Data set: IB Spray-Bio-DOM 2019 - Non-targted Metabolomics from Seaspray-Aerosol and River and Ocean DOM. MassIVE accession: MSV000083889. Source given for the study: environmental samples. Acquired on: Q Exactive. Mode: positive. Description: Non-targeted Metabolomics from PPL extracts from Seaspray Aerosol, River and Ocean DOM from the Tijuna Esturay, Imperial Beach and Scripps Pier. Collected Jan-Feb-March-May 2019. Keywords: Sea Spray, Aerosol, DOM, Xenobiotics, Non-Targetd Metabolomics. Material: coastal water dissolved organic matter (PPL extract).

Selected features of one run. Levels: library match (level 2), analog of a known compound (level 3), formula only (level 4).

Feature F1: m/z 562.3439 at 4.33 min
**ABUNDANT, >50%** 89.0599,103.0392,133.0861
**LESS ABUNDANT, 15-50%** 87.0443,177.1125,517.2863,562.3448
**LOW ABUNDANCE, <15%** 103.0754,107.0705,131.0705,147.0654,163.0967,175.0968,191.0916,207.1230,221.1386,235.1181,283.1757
Likely formula C24H48O13 ([M+NH4]+, ion C24H52NO13+). Class: Carboxylic acids and derivatives.
Candidates for C24H48O13 [M+NH4]+, with the chance of each: CCOC(=O)COCCOCCOCCOCCOCCOCCOCCOCCOCCOCCO (in silico), p=0.19 | COC(=O)CCOCCOCCOCCOCCOCCOCCOCCOCCOCCOCCO, p=0.03 | something else, p=0.78
Assigned peaks: 87.0443: C4H7O2+ | 89.0599: C4H9O2+ | 103.0392: C4H7O3+ | 131.0705: C6H11O3+ | 147.0654: C6H11O4+ | 175.0968: C8H15O4+ | 177.1125: C8H17O4+ | 191.0916: C8H15O5+ | 207.1230: C9H19O5+ | 221.1386: C10H21O5+ | 235.1181: C10H19O6+ | 517.2863: C22H45O13+ (loss of C2H7N) | 562.3448: precursor

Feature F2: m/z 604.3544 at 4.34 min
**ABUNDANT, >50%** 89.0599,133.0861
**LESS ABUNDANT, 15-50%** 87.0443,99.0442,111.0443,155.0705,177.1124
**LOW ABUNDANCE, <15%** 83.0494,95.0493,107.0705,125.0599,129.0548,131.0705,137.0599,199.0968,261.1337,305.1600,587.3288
Likely formula C26H50O14 ([M+NH4]+, ion C26H54NO14+).
Assigned peaks: 83.0494: C5H7O+ | 87.0443: C4H7O2+ | 89.0599: C4H9O2+ | 95.0493: C6H7O+ | 99.0442: C5H7O2+ | 107.0705: C4H11O3+ | 111.0443: C6H7O2+ | 125.0599: C7H9O2+ | 129.0548: C6H9O3+ | 131.0705: C6H11O3+ | 137.0599: C8H9O2+ | 155.0705: C8H11O3+ | 177.1124: C8H17O4+ | 199.0968: C10H15O4+ | 261.1337: C12H21O6+ | 305.1600: C14H25O7+ | 587.3288: C26H51O14+ (loss of NH3)

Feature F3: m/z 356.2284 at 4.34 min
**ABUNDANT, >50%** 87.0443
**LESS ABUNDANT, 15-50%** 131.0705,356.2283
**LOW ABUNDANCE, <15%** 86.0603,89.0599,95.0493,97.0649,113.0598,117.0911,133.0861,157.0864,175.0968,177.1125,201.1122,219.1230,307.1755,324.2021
Likely formula C15H30O8 ([M+NH4]+, ion C15H34NO8+).
Assigned peaks: 87.0443: C4H7O2+ | 89.0599: C4H9O2+ | 113.0598: C6H9O2+ | 131.0705: C6H11O3+ | 175.0968: C8H15O4+ (loss of C7H19NO4) | 324.2021: C14H30NO7+ (loss of CH4O) | 356.2283: precursor

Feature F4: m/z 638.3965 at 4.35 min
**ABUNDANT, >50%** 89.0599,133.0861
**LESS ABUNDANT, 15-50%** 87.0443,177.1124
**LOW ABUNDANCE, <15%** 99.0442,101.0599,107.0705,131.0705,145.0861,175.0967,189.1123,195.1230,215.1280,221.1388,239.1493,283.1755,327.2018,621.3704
Likely formula C27H56O15 ([M+NH4]+, ion C27H60NO15+). Class: Glycerolipids.
Candidates for C27H56O15 [M+NH4]+, with the chance of each: OCCOCCOCCOCCOCCOCCOCCOCCOCCOCCOCCOCOCCOCCO, p=0.11 | OCCOCCOCCOCCOCCOCCOCC(O)COCCOCCOCCOCCOCCOCCO (in silico), p=0.10 | something else, p=0.79
Assigned peaks: 87.0443: C4H7O2+ | 89.0599: C4H9O2+ | 101.0599: C5H9O2+ | 131.0705: C6H11O3+ | 145.0861: C7H13O3+ | 177.1124: C8H17O4+ | 239.1493: C10H23O6+ | 283.1755: C12H27O7+ | 621.3704: C27H57O15+ (loss of NH3)

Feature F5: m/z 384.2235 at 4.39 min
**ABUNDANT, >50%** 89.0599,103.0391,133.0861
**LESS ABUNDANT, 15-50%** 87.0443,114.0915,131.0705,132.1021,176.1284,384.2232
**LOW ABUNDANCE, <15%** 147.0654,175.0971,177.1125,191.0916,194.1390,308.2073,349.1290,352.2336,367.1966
Ion formula C16H34NO9+; adduct and structure open.
Assigned peaks: 87.0443: C4H7O2+ | 89.0599: C4H9O2+ | 103.0391: C4H7O3+ | 131.0705: C6H11O3+ | 147.0654: C6H11O4+ | 175.0971: C8H15O4+ | 176.1284: C8H18NO3+ | 177.1125: C8H17O4+ | 191.0916: C8H15O5+ (loss of C8H19NO4) | 194.1390: C8H20NO4+ (loss of C8H14O5) | 308.2073: C14H30NO6+ (loss of C2H4O3) | 367.1966: C16H31O9+ (loss of NH3) | 384.2232: precursor

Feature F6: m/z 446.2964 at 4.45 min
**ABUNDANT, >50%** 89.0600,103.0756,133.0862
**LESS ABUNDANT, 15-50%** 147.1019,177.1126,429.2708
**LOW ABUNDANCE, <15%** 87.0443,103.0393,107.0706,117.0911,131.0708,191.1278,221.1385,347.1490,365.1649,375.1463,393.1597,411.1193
Likely formula C19H40O10 ([M+NH4]+, ion C19H44NO10+). Class: Organooxygen compounds.
Candidates for C19H40O10 [M+NH4]+, with the chance of each: nonaethylene glycol monomethyl ether, COCCOCCOCCOCCOCCOCCOCCOCCOCCO, p=0.50 | something else, p=0.50
Assigned peaks: 87.0443: C4H7O2+ | 89.0600: C4H9O2+ | 103.0756: C5H11O2+ | 147.1019: C7H15O3+ | 177.1126: C8H17O4+ | 429.2708: C19H41O10+ (loss of NH3)

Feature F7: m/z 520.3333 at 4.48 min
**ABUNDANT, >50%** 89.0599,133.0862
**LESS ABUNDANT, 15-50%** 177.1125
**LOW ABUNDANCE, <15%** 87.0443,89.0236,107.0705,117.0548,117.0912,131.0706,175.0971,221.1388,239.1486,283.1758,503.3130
undecaethylene glycol, C22H46O12, [M+NH4]+, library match (level 2). SMILES OCCOCCOCCOCCOCCOCCOCCOCCOCCOCCOCCO. Compound class: Organic oxygen compounds > Organooxygen compounds.
Assigned peaks: 87.0443: C4H7O2+ | 89.0599: C4H9O2+ (*CCOCCO) | 131.0706: C6H11O3+ | 175.0971: C8H15O4+ | 177.1125: C8H17O4+ (*CCOCCOCCOCCO) | 221.1388: C10H21O5+ (*CCOCCOCCOCCOCCO)

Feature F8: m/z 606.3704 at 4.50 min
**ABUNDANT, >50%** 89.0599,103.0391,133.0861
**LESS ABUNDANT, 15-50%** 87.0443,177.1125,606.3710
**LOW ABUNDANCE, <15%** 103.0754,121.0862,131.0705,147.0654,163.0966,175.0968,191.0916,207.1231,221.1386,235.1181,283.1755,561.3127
Likely formula C26H52O14 ([M+NH4]+, ion C26H56NO14+).
Candidates for C26H52O14 [M+NH4]+, with the chance of each: CCOC(=O)COCCOCCOCCOCCOCCOCCOCCOCCOCCOCCOCCO (in silico), p=0.11 | COC(=O)CCOCCOCCOCCOCCOCCOCCOCCOCCOCCOCCOCCO, p=0.06 | something else, p=0.83
Assigned peaks: 87.0443: C4H7O2+ | 89.0599: C4H9O2+ | 103.0391: C4H7O3+ | 131.0705: C6H11O3+ | 147.0654: C6H11O4+ | 163.0966: C7H15O4+ | 175.0968: C8H15O4+ | 177.1125: C8H17O4+ | 191.0916: C8H15O5+ | 207.1231: C9H19O5+ | 221.1386: C10H21O5+ | 235.1181: C10H19O6+ | 283.1755: C12H27O7+ | 561.3127: C24H49O14+ (loss of C2H7N) | 606.3710: precursor

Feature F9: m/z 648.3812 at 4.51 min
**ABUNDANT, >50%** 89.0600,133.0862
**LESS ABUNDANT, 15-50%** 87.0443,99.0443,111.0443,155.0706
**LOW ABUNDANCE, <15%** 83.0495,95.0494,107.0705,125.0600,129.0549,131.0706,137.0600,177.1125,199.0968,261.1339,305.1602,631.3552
Likely formula C28H54O15 ([M+NH4]+, ion C28H58NO15+).
Candidates for C28H54O15 [M+NH4]+, with the chance of each: OCCOCCOCCOCCOCCOCCOC1COC2C(OCCOCCOCCOCCOCCO)COC12 (in silico), p=0.14 | something else, p=0.86
Assigned peaks: 83.0495: C5H7O+ | 87.0443: C4H7O2+ | 89.0600: C4H9O2+ | 95.0494: C6H7O+ | 99.0443: C5H7O2+ | 107.0705: C4H11O3+ | 111.0443: C6H7O2+ | 125.0600: C7H9O2+ | 129.0549: C6H9O3+ | 131.0706: C6H11O3+ | 137.0600: C8H9O2+ | 155.0706: C8H11O3+ | 177.1125: C8H17O4+ | 199.0968: C10H15O4+ | 261.1339: C12H21O6+ | 305.1602: C14H25O7+ | 631.3552: C28H55O15+ (loss of NH3)

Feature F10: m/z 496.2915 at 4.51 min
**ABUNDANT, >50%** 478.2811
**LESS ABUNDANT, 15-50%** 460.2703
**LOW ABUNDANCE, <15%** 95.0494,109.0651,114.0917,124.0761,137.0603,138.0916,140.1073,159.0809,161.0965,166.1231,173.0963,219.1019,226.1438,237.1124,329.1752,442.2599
Ion formula C26H42NO8+; adduct and structure open.
Assigned peaks: 114.0917: C6H12NO+ | 138.0916: C8H12NO+ | 159.0809: C11H11O+ | 219.1019: C13H15O3+ | 237.1124: C13H17O4+ | 460.2703: C26H38NO6+ (loss of 2 H2O) | 478.2811: C26H40NO7+ (loss of H2O)

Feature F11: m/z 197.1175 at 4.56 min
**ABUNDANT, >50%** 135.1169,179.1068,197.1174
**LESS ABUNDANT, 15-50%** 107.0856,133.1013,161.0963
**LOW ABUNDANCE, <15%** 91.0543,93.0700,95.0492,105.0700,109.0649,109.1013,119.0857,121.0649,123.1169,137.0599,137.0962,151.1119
[M+H]+, C11H16O3, CC1(C)CC(O)CC2(C)OC(=O)C=C12, Loliolide [level 2]. Belongs to Organoheterocyclic compounds / Benzofurans.
Assigned peaks: 91.0543: C7H7+ (loss of C4H10O3) | 93.0700: C7H9+ (loss of C4H8O3) | 95.0492: C6H7O+ (loss of C5H10O2) | 105.0700: C8H9+ (loss of C3H8O3) | 107.0856: C8H11+ (loss of C3H6O3) | 109.0649: C7H9O+ (loss of C4H8O2) | 109.1013: C8H13+ (loss of C3H4O3) | 119.0857: C9H11+ (loss of C2H6O3) | 121.0649: C8H9O+ (loss of C3H8O2) | 123.1169: C9H15+ (loss of C2H2O3) | 135.1169: C10H15+ (loss of CH2O3) | 137.0599: C8H9O2+ (loss of C3H8O) | 137.0962: C9H13O+ (loss of C2H4O2) | 151.1119: C10H15O+ (loss of CH2O2) | 161.0963: C11H13O+ (loss of 2 H2O) | 179.1068: C11H15O2+ (loss of H2O) | 197.1174: precursor

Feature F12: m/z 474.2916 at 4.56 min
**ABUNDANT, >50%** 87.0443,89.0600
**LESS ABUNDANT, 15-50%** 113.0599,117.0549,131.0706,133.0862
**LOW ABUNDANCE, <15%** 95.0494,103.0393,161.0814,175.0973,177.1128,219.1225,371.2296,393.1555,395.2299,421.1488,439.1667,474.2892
Likely formula C20H40O11 ([M+NH4]+, ion C20H44NO11+). Class: Organooxygen compounds.
Candidates for C20H40O11 [M+NH4]+, with the chance of each: CC(=O)OCCOCCOCCOCCOCCOCCOCCOCCOCCO (in silico), p=0.23 | something else, p=0.77
Assigned peaks: 87.0443: C4H7O2+ | 89.0600: C4H9O2+ | 95.0494: C6H7O+ | 103.0393: C4H7O3+ | 113.0599: C6H9O2+ | 117.0549: C5H9O3+ | 131.0706: C6H11O3+ | 161.0814: C7H13O4+ | 175.0973: C8H15O4+ | 177.1128: C8H17O4+ | 219.1225: C10H19O5+ | 474.2892: precursor
